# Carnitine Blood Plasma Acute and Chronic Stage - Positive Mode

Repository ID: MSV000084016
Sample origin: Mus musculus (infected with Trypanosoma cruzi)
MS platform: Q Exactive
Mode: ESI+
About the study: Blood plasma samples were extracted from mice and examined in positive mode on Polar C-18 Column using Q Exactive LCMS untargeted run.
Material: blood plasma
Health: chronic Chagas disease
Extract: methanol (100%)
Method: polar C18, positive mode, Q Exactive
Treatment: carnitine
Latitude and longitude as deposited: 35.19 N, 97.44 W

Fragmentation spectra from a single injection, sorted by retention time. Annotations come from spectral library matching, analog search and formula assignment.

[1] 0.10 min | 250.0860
+++ (above 25% of base peak): m/z 105.0339 [C7H5O+ (loss of C9H7NO)] / 204.0808 [C15H10N+ (loss of CH2O2)] / 232.0754 [C16H10NO+ (loss of H2O)] / 250.0862 [C16H12NO2+ (precursor)]
++ (5-25%): m/z 177.0698 [C14H9+ (loss of C2H3NO2)] / 203.0727 [C15H9N+•]
+ (below 5%): m/z 79.0751 / 95.0495 / 104.0500 / 153.0691 / 155.0165 / 155.1113 / 176.0612 / 222.0907 / 232.0981
-> 2-Cyano-3,3-diphenylacrylic acid, C16H11NO2, [M+H]+, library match (level 2). SMILES c1ccc(C(=C(C#N)C(=O)O)c2ccccc2)cc1

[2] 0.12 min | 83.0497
+++ (above 25% of base peak): m/z 55.0550 [C4H7+ (loss of CO)] / 83.0496 [C5H7O+ (precursor)]
+ (below 5%): m/z 53.0394 [C4H5+ (loss of CH2O)]
-> Ion formula C5H7O+; adduct and structure open.

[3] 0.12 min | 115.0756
+++ (above 25% of base peak): m/z 55.0550 [C4H7+ (loss of C2H4O2)] / 69.0341 [C4H5O+ (loss of C2H6O)] / 69.0705 [C5H9+ (loss of CH2O2)]
++ (5-25%): m/z 55.0186 [C3H3O+ (loss of C3H8O)] / 59.0498 [C3H7O+ (loss of C3H4O)] / 70.0657 / 73.0289 [C3H5O2+ (loss of C3H6)] / 73.0654 [C4H9O+ (loss of C2H2O)] / 80.0582 / 87.0082 / 87.0445 [C4H7O2+ (loss of C2H4)] / 87.0557 / 97.0289 / 97.0652 [C6H9O+ (loss of H2O)] / 97.0844 / 115.0764 [C6H11O2+ (precursor)]
+ (below 5%): m/z 70.0737 / 71.0499
-> Likely formula C6H10O2 ([M+H]+, ion C6H11O2+). Likely class: Lactones.

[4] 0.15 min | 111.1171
+++ (above 25% of base peak): m/z 55.0186 / 55.0550 [C4H7+ (loss of C4H8)] / 67.0549 [C5H7+ (loss of C3H8)] / 69.0705 [C5H9+ (loss of C3H6)] / 83.0496 / 93.0702
++ (5-25%): m/z 53.0393 [C4H5+ (loss of C4H10)] / 65.0392 / 69.0341 / 91.0545 / 93.0339 / 95.0495
+ (below 5%): m/z 66.0342 / 81.0702 / 94.0290
-> Ion formula C8H15+; adduct and structure open.

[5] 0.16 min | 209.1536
+++ (above 25% of base peak): m/z 209.1534 [C13H21O2+ (precursor)]
++ (5-25%): m/z 57.0707 [C4H9+ (loss of C9H12O2)] / 67.0549 [C5H7+ (loss of C8H14O2)] / 69.0706 [C5H9+ (loss of C8H12O2)] / 79.0549 [C6H7+ (loss of C7H14O2)] / 81.0704 [C6H9+ (loss of C7H12O2)] / 91.0544 [C7H7+ (loss of C6H14O2)] / 93.0703 [C7H9+ (loss of C6H12O2)] / 95.0861 [C7H11+ (loss of C6H10O2)] / 97.0651 [C6H9O+ (loss of C7H12O)] / 107.0858 [C8H11+ (loss of C5H10O2)] / 109.1016 [C8H13+ (loss of C5H8O2)] / 121.1018 [C9H13+ (loss of C4H8O2)] / 135.1172 [C10H15+ (loss of C3H6O2)] / 149.1326 [C11H17+ (loss of C2H4O2)]
+ (below 5%): m/z 80.0495 / 83.0860 [C6H11+ (loss of C7H10O2)] / 131.0488
-> Ion formula C13H21O2+; adduct and structure open.

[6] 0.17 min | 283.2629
+++ (above 25% of base peak): m/z 55.0549 [C4H7+] / 57.0705 [C4H9+] / 67.0548 [C5H7+] / 69.0705 [C5H9+] / 71.0862 [C5H11+] / 81.0703 [C6H9+] / 83.0861 [C6H11+] / 89.0602 / 95.0858 [C7H11+ (loss of C11H24O2)] / 97.1015 [C7H13+ (loss of C11H22O2)] / 121.1013 [C9H13+ (loss of C9H22O2)] / 133.0858 / 247.2421 [C18H31+ (loss of 2 H2O)]
++ (5-25%): m/z 79.0547 [C6H7+] / 93.0700 [C7H9+ (loss of C11H26O2)] / 107.0858 [C8H11+ (loss of C10H24O2)] / 149.1327 [C11H17+ (loss of C7H18O2)] / 265.2513
-> Ion formula C18H35O2+; adduct and structure open.

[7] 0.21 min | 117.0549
+++ (above 25% of base peak): m/z 69.0342 [C4H5O+ (loss of CH4O2)] / 71.0498 [C4H7O+ (loss of CH2O2)] / 73.0289 [C3H5O2+ (loss of C2H4O)] / 89.0601 [C4H9O2+ (loss of CO)] / 99.0445 [C5H7O2+ (loss of H2O)] / 115.0544
++ (5-25%): m/z 53.0393 [C4H5+ (loss of CH2O2 + H2O)] / 57.0343 [C3H5O+ (loss of C2H4O2)] / 57.0706 / 59.0500 [C3H7O+ (loss of C2H2O2)] / 72.0450 / 75.0446 [C3H7O2+ (loss of C2H2O)] / 81.0342 [C5H5O+ (loss of 2 H2O)] / 87.0444 [C4H7O2+ (loss of CH2O)] / 91.0545 / 99.0499 / 115.0427 / 117.0549 [C5H9O3+ (precursor)]
-> Likely formula C5H8O3 ([M+H]+, ion C5H9O3+).
Possible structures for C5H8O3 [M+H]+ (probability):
2-(hydroxymethyl)-2,3-dihydrofuran-3-ol, OCC1OC=CC1O 8%
3,7-dioxabicyclo[4.1.0]heptan-5-ol, OC1COCC2OC12 4%
not listed 88%

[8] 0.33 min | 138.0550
+++ (above 25% of base peak): m/z 138.0550 [C7H8NO2+ (precursor)]
++ (5-25%): m/z 55.9351 / 94.0654 [C6H8N+ (loss of CO2)] / 96.0447 [C5H6NO+ (loss of C2H2O)] / 110.0602 [C6H8NO+ (loss of CO)] / 128.9507
+ (below 5%): m/z 67.0550 [C5H7+ (loss of C2HNO2)] / 82.0657 [C5H8N+ (loss of C2O2)] / 88.9689 / 92.0499 [C6H6N+ (loss of CH2O2)] / 93.0575 [C6H7N+•] / 95.0494 [C6H7O+ (loss of HNCO)] / 96.8967 / 110.0712 / 114.9711 / 120.0445 [C7H6NO+ (loss of H2O)] / 121.0284 [C7H5O2+ (loss of NH3)] / 125.9642
-> Ion formula C7H8NO2+; adduct and structure open.

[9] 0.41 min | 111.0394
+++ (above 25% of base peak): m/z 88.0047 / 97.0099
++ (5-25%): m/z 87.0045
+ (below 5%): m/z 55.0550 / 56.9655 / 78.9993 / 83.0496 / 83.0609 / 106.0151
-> Not annotated.

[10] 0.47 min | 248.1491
+++ (above 25% of base peak): m/z 85.0289 [C4H5O2+ (loss of C7H17NO3)] / 224.9272 / 248.1489 [C11H22NO5+ (precursor)]
++ (5-25%): m/z 60.0815 [C3H10N+ (loss of C8H12O5)] / 103.0394 [C4H7O3+ (loss of C7H15NO2)] / 189.0758 [C8H13O5+ (loss of C3H9N)] / 196.9324 / 206.9168
+ (below 5%): m/z 84.9603 / 87.0447 / 144.1019 / 145.0491
-> Level 3: CAR 4:0;O | C11H21NO5 | [M+H]+.

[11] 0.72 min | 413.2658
+++ (above 25% of base peak): m/z 413.2661 [C24H38NaO4+ (precursor)]
++ (5-25%): m/z 301.1411 [C16H22NaO4+ (loss of C8H16)]
+ (below 5%): m/z 189.0159 [C8H6NaO4+] / 324.9562 / 372.4343
-> Likely formula C24H38O4 ([M+Na]+, ion C24H38NaO4+). Likely class: Benzene and substituted derivatives.
Possible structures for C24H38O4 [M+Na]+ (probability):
Dioctyl Phthalate, CCCCCCCCOC(=O)c1ccccc1C(=O)OCCCCCCCC 44%
Diisooctyl phthalate, CC(C)CCCCCOC(=O)c1ccccc1C(=O)OCCCCCC(C)C 19%
CCCCCCCCOC(=O)c1ccccc1C(=O)OCC(C)CC(C)(C)C 3%
CCCCCCC(C)OC(=O)c1ccccc1C(=O)OC(C)CCCCCC 3%
not listed 31%

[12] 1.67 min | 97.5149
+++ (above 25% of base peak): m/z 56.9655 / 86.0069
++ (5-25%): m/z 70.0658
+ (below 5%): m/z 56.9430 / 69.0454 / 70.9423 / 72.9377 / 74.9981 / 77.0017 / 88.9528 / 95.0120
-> Not annotated.

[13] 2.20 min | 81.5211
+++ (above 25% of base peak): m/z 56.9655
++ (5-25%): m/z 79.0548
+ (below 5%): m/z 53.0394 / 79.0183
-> No annotation.

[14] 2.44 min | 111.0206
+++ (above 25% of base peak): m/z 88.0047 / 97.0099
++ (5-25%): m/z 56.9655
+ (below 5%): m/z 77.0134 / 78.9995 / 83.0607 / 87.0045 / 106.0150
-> No annotation.

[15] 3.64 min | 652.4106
+++ (above 25% of base peak): m/z 89.0601 [C4H9O2+] / 133.0860 [C6H13O3+]
++ (5-25%): m/z 87.0445 [C4H7O2+] / 177.1122 [C8H17O4+]
+ (below 5%): m/z 131.0703 [C6H11O3+] / 175.0971 [C8H15O4+] / 221.1392 [C10H21O5+] / 589.9983 / 635.3779
-> Tentative: HO-PEG14-OH (C28H58O15, [M+NH4]+), OCCOCCOCCOCCOCCOCCOCCOCCOCCOCCOCCOCCOCCOCCO, or a close isomer.

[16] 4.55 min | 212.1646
+++ (above 25% of base peak): m/z 55.0550 [C4H7+ (loss of C8H15NO2)] / 57.0707 [C4H9+ (loss of C8H13NO2)] / 67.0550 [C5H7+ (loss of C7H15NO2)] / 69.0704 [C5H9+ (loss of C7H13NO2)] / 81.0705 [C6H9+ (loss of C6H13NO2)] / 83.0860 [C6H11+ (loss of C6H11NO2)] / 88.9532 / 89.0603 / 93.0705 [C7H9+ (loss of C5H13NO2)] / 149.1323 [C11H17+ (loss of CH5NO2)] / 166.1590 [C11H20N+ (loss of CH2O2)] / 195.1224 / 212.1643 [C12H22NO2+ (precursor)]
++ (5-25%): m/z 79.0547 [C6H7+ (loss of C6H15NO2)] / 86.0605 [C4H8NO+ (loss of C8H14O)] / 95.0862 [C7H11+ (loss of C5H11NO2)] / 97.0654 [C6H9O+ (loss of C6H13NO)] / 107.0859 [C8H11+ (loss of C4H11NO2)]
-> Ion formula C12H22NO2+; adduct and structure open.

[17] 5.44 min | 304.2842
+++ (above 25% of base peak): m/z 304.2839 [C17H38NO3+ (precursor)]
++ (5-25%): m/z 56.0502 [C3H6N+] / 57.0706 [C4H9+] / 58.0658 [C3H8N+] / 71.0861 [C5H11+] / 74.0606 [C3H8NO+] / 85.1016 [C6H13+] / 88.0761 [C4H10NO+] / 113.0599 [C6H9O2+ (loss of C11H29NO)] / 118.0863 [C5H12NO2+ (loss of C12H26O)] / 122.0812 [C4H12NO3+ (loss of C13H26)] / 208.8826 / 226.8932 / 256.2630 [C16H34NO+ (loss of CH4O2)]
+ (below 5%): m/z 69.0341 [C4H5O+] / 86.0606 [C4H8NO+] / 180.8881 / 280.8666
-> Ion formula C17H38NO3+; adduct and structure open. Likely class: Organonitrogen compounds.

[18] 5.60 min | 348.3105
+++ (above 25% of base peak): m/z 88.0761 [C4H10NO+] / 256.2628 / 348.3106 [C19H42NO4+ (precursor)]
++ (5-25%): m/z 132.1020 [C6H14NO2+] / 300.2900 [C18H38NO2+ (loss of CH4O2)]
+ (below 5%): m/z 56.0502 [C3H6N+] / 57.0707 [C4H9+] / 58.0658 [C3H8N+] / 72.0812 [C4H10N+] / 74.0607 [C3H8NO+] / 86.0603 [C4H8NO+] / 87.0446 [C4H7O2+] / 104.0713 [C4H10NO2+] / 162.1131 [C7H16NO3+ (loss of C12H26O)] / 208.8837 / 230.9440 / 255.8820 / 258.8646
-> Ion formula C19H42NO4+; adduct and structure open. Likely class: Organonitrogen compounds.

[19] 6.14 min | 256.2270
+++ (above 25% of base peak): m/z 55.0550 [C4H7+] / 57.0705 [C4H9+ (loss of C11H21NO2)] / 67.0549 [C5H7+ (loss of C10H23NO2)] / 69.0705 [C5H9+ (loss of C10H21NO2)] / 81.0704 [C6H9+ (loss of C9H21NO2)] / 83.0861 [C6H11+ (loss of C9H19NO2)] / 84.9602 / 89.0601 / 93.0702 [C7H9+ (loss of C8H21NO2)] / 95.0860 [C7H11+ (loss of C8H19NO2)] / 97.1017 [C7H13+ (loss of C8H17NO2)] / 107.0860 [C8H11+ (loss of C7H19NO2)] / 109.1011 [C8H13+ (loss of C7H17NO2)] / 121.1015 [C9H13+ (loss of C6H17NO2)] / 203.1797 [C15H23+ (loss of 2 H2O + NH3)] / 221.1897 [C15H25O+ (loss of H2O + NH3)] / 239.1486 / 256.2274 [C15H30NO2+ (precursor)]
-> Ion formula C15H30NO2+; adduct and structure open.

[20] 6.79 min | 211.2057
+++ (above 25% of base peak): m/z 55.0549 [C4H7+ (loss of C10H20O)] / 57.0707 [C4H9+ (loss of C10H18O)] / 67.0548 [C5H7+ (loss of C9H20O)] / 69.0705 [C5H9+ (loss of C9H18O)] / 71.0498 [C4H7O+ (loss of C10H20)] / 81.0705 [C6H9+ (loss of C8H18O)] / 83.0859 [C6H11+ (loss of C8H16O)] / 95.0860 [C7H11+ (loss of C7H16O)] / 109.1016 [C8H13+ (loss of C6H14O)] / 119.9572 / 128.9506 / 211.2053 [C14H27O+ (precursor)]
++ (5-25%): m/z 85.0652 [C5H9O+ (loss of C9H18)] / 85.1017 [C6H13+ (loss of C8H14O)] / 93.0700 [C7H9+ (loss of C7H18O)] / 119.0857 / 146.9611 / 149.0599
-> Ion formula C14H27O+; adduct and structure open.

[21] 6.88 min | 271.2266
+++ (above 25% of base peak): m/z 55.0550 [C4H7+] / 57.0706 [C4H9+] / 67.0548 [C5H7+] / 69.0705 [C5H9+] / 71.0862 [C5H11+] / 81.0705 [C6H9+ (loss of C10H22O3)] / 83.0861 [C6H11+ (loss of C10H20O3)] / 85.0653 [C5H9O+ (loss of C11H22O2)] / 85.1017 [C6H13+ (loss of C10H18O3)] / 95.0860 [C7H11+ (loss of C9H20O3)] / 97.1016 [C7H13+ (loss of C9H18O3)] / 99.0808 [C6H11O+ (loss of C10H20O2)] / 109.1013 [C8H13+ (loss of C8H18O3)] / 123.1171 [C9H15+ (loss of C7H16O3)] / 135.1170 [C10H15+ (loss of C6H16O3)] / 217.1951 / 235.2058 / 271.2267 [C16H31O3+ (precursor)]
-> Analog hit: FA 16:1 | [M+H-H2O]+ | delta +34.0055 | +H2O2. Ion formula C16H31O3+. Likely change: two hydroxyls across a double bond. The formula is firmer than the structure.

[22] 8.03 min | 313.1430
+++ (above 25% of base peak): m/z 91.0547 [C7H7+] / 149.0232 [C8H5O3+ (loss of C11H16O)]
++ (5-25%): m/z 57.0706 [C4H9+] / 71.0862 [C5H11+]
+ (below 5%): m/z 57.0343 / 60.0095 / 67.0545 / 81.0701 / 85.1017 [C6H13+] / 95.0855 / 109.1012 / 172.9046
-> Ion formula C19H21O4+; adduct and structure open. Likely class: Benzene and substituted derivatives.

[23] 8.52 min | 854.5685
+++ (above 25% of base peak): m/z 86.0969 [C5H12N+] / 184.0734 [C5H15NO4P+]
++ (5-25%): m/z 60.0815 [C3H10N+] / 125.0000 [C2H6O4P+]
+ (below 5%): m/z 71.0736 / 98.9846 / 104.1074
-> Fragments are those of a phosphatidylcholine. Mass fits PC 42:10, C50H80NO8P, as [M+H]+.

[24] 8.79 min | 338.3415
+++ (above 25% of base peak): m/z 55.0550 [C4H7+] / 57.0706 [C4H9+] / 69.0705 [C5H9+] / 83.0861 [C6H11+] / 97.1016 [C7H13+] / 321.3150 [C22H41O+ (loss of NH3)] / 338.3412 [C22H44NO+ (precursor)]
++ (5-25%): m/z 67.0550 [C5H7+] / 71.0862 [C5H11+] / 81.0704 [C6H9+] / 95.0859 [C7H11+] / 97.0651 [C6H9O+] / 109.1017 [C8H13+] / 111.1170 [C8H15+] / 114.0917 [C6H12NO+] / 121.1013 [C9H13+] / 135.1169 [C10H15+] / 303.3045 [C22H39+ (loss of H2O + NH3)]
-> Ion formula C22H44NO+; adduct and structure open. Likely class: Fatty Acyls.

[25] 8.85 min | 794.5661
+++ (above 25% of base peak): m/z 86.0969 [C5H12N+] / 184.0733
++ (5-25%): m/z 60.0815 [C3H10N+] / 71.0735 / 124.9999 / 146.9817 [C2H5NaO4P+]
+ (below 5%): m/z 57.0707 / 67.0549 / 69.9729 / 81.0705 / 95.0860 / 98.9846 / 104.1073
-> Ion formula C43H82NNaO8P+; adduct and structure open. Likely class: Glycerophospholipids. Another ion of the same compound would help confirm this.

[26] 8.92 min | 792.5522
+++ (above 25% of base peak): m/z 86.0969 [C5H12N+] / 184.0734 [C5H15NO4P+]
++ (5-25%): m/z 60.0815 [C3H10N+] / 125.0000 [C2H6O4P+]
+ (below 5%): m/z 71.0736 / 98.9846 / 104.1072
-> Ion formula C45H79NO8P+; adduct and structure open. Likely class: Glycerophospholipids.

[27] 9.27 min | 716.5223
+++ (above 25% of base peak): m/z 67.0549 [C5H7+] / 81.0704 [C6H9+] / 95.0858 [C7H11+] / 184.0734 [C5H15NO4P+] / 575.5026 [C37H67O4+ (loss of C2H8NO4P)]
++ (5-25%): m/z 55.0549 [C4H7+] / 57.0707 [C4H9+] / 69.0705 [C5H9+] / 71.0861 [C5H11+] / 79.0548 [C6H7+] / 83.0861 [C6H11+] / 109.1014 [C8H13+]
+ (below 5%): m/z 85.1017 [C6H13+] / 86.0970 [C5H12N+] / 91.0549 / 93.0705 [C7H9+] / 282.2789 / 306.2785
-> Ion formula C39H75NO8P+; adduct and structure open. Likely class: Glycerophospholipids.

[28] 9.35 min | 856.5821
+++ (above 25% of base peak): m/z 86.0969 [C5H12N+] / 184.0733 [C5H15NO4P+]
++ (5-25%): m/z 60.0815 [C3H10N+] / 67.0550 [C5H7+] / 71.0735 / 124.9999 [C2H6O4P+] / 146.9817 / 673.5152 / 797.5062 / 856.5826 [C50H83NO8P+ (precursor)]
+ (below 5%): m/z 79.0548 / 81.0703 / 91.0547 [C7H7+] / 93.0700 / 98.9843 / 104.1071 [C5H14NO+] / 305.9788
-> [M+H]+ of PC 42:9, C50H82NO8P.

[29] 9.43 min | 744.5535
+++ (above 25% of base peak): m/z 184.0733 [C5H15NO4P+] / 603.5343 [C39H71O4+ (loss of C2H8NO4P)]
++ (5-25%): m/z 57.0706 [C4H9+] / 60.0815 [C3H10N+] / 67.0548 [C5H7+] / 81.0703 [C6H9+] / 86.0969 [C5H12N+] / 95.0859 [C7H11+] / 124.9999 [C2H6O4P+]
+ (below 5%): m/z 55.0551 / 69.0705 / 71.0735 / 71.0860 / 79.0547 / 93.0704 / 98.9845 / 104.1072 / 109.1014
-> Ion formula C41H79NO8P+; adduct and structure open. Likely class: Glycerophospholipids.

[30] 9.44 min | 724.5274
+++ (above 25% of base peak): m/z 67.0550 [C5H7+] / 79.0546 [C6H7+] / 81.0704 [C6H9+] / 91.0546 [C7H7+] / 93.0705 [C7H9+] / 95.0861 [C7H11+] / 105.0703 [C8H9+] / 361.2736 [C23H37O3+] / 364.2617 [C18H39NO4P+]
++ (5-25%): m/z 55.0549 [C4H7+] / 69.0705 [C5H9+] / 83.0862 [C6H11+] / 107.0859 [C8H11+] / 119.0856 [C9H11+] / 121.1016 [C9H13+] / 133.1012 [C10H13+] / 146.9819 / 266.2846 [C18H36N+]
-> Ion formula C41H75NO7P+; adduct and structure open. Likely class: Glycerophospholipids.

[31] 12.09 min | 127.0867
+++ (above 25% of base peak): m/z 58.0658 [C3H8N+ (loss of C3H3NO)] / 59.0611 [C2H7N2+ (loss of C4H4O)] / 69.0340 [C4H5O+ (loss of C2H6N2)] / 85.0513 / 85.0764 [C4H9N2+ (loss of C2H2O)] / 86.0354 / 86.0604 [C4H8NO+ (loss of C2H3N)] / 109.0763 [C6H9N2+ (loss of H2O)] / 127.0868 [C6H11N2O+ (precursor)]
++ (5-25%): m/z 68.0500 [C4H6N+ (loss of C2H5NO)] / 69.0089 [C2HN2O+ (loss of C4H10)] / 81.0452 [C4H5N2+ (loss of C2H6O)] / 82.0656 [C5H8N+ (loss of CH3NO)] / 84.0561 / 85.0401 [C3H5N2O+ (loss of C3H6)] / 87.0684 / 99.0919 [C5H11N2+ (loss of CO)] / 110.0602 [C6H8NO+ (loss of NH3)]
-> Ion formula C6H11N2O+; adduct and structure open.
